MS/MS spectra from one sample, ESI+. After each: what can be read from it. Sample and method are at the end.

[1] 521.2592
MAJOR [above 50% of base peak]: 191.1428 [C13H19O+]
MODERATE [10-50%]: 69.0342 [C4H5O+], 85.0289 [C4H5O2+], 107.0859 [C8H11+], 121.1012 [C9H13+], 133.1014 [C10H13+], 209.1532 [C13H21O2+]
MINOR [below 10%]: 73.0291 [C3H5O2+], 97.0288 [C5H5O2+], 173.1322 [C13H17+]
Assignment: The ion is C24H41O12+. Estimated probability 1.00. Energy setting: 27.5.

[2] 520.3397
MAJOR [above 50% of base peak]: 86.0970 [C5H12N+], 104.1074 [C5H14NO+], 184.0733 [C5H15NO4P+]
MODERATE [10-50%]: 60.0816 [C3H10N+], 125.0000 [C2H6O4P+], 520.3397 [C26H51NO7P+ precursor]
MINOR [below 10%]: 67.0551, 71.0737, 98.9846, 502.3295 [C26H49NO6P+ loss of H2O]
Assignment: Lipid: LPC 18:2 (C26H50NO7P, [M+H]+). Energy setting: 27.5.

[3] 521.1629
MAJOR [above 50% of base peak]: 521.1624 [C23H30NaO12+ precursor]
MINOR [below 10%]: 137.0599 [C8H9O2+], 177.0908 [C11H13O2+], 213.0731 [C8H14NaO5+], 357.1157 [C14H22NaO9+], 461.1411 [C21H26NaO10+ loss of C2H4O2]
Assignment: The ion is C23H30NaO12+. Estimated probability 0.97. Energy setting: 27.5.

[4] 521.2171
MAJOR [above 50% of base peak]: 205.0495 [C11H9O4+]
MODERATE [10-50%]: 184.0733 [C9H12O4+•], 190.0259 [C10H6O4+•], 193.0495 [C10H9O4+], 199.0388 [C12H7O3+], 219.0649 [C12H11O4+], 231.0652 [C13H11O4+], 259.0600 [C14H11O5+], 327.1224 [C19H19O5+], 521.2175 [C30H33O8+ precursor]
Assignment: Best ion formula, uncertain: C30H33O8+. Estimated probability 0.59. Energy setting: 27.5.

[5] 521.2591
MAJOR [above 50% of base peak]: 103.0546 [C8H7+], 125.0962 [C8H13O+], 131.0492 [C9H7O+], 209.1534 [C13H21O2+]
MODERATE [10-50%]: 69.0344 [C4H5O+], 149.0960 [C10H13O+], 163.0387 [C9H7O3+], 163.0752 [C10H11O2+], 181.0494 [C9H9O4+], 191.1425 [C13H19O+]
Assignment: C24H41O12+; most likely C24H40O12 as [M+H]+. No structure assigned. Likely class: Fatty Acyls. Estimated probability 0.97. Energy setting: 27.5.
Structure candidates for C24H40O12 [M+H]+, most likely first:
- CC1=CC(=O)CC(C)(C)C1(O)CCC(C)OC1OC(COC2OC(CO)C(O)C2O)C(O)C(O)C1O (16%)
- CC(C=CC1(O)C(C)CC(=O)CC1(C)C)OC1OC(COC2OCC(O)C(O)C2O)C(O)C(O)C1O (5%)
- 7,8-Dihydrovomifoliol 9-[apiosyl-(1->6)-glucoside], CC1=CC(=O)CC(C)(C)C1(O)CCC(C)OC1OC(COC2OCC(O)(CO)C2O)C(O)C(O)C1O (4%)
- other (75%)

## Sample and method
Organism listed for the study: Clematis chinensis
Acquired on: Q Exactive
Data set: Reference metabolome of Clematis chinensis, several tissues, redundant spectra removed
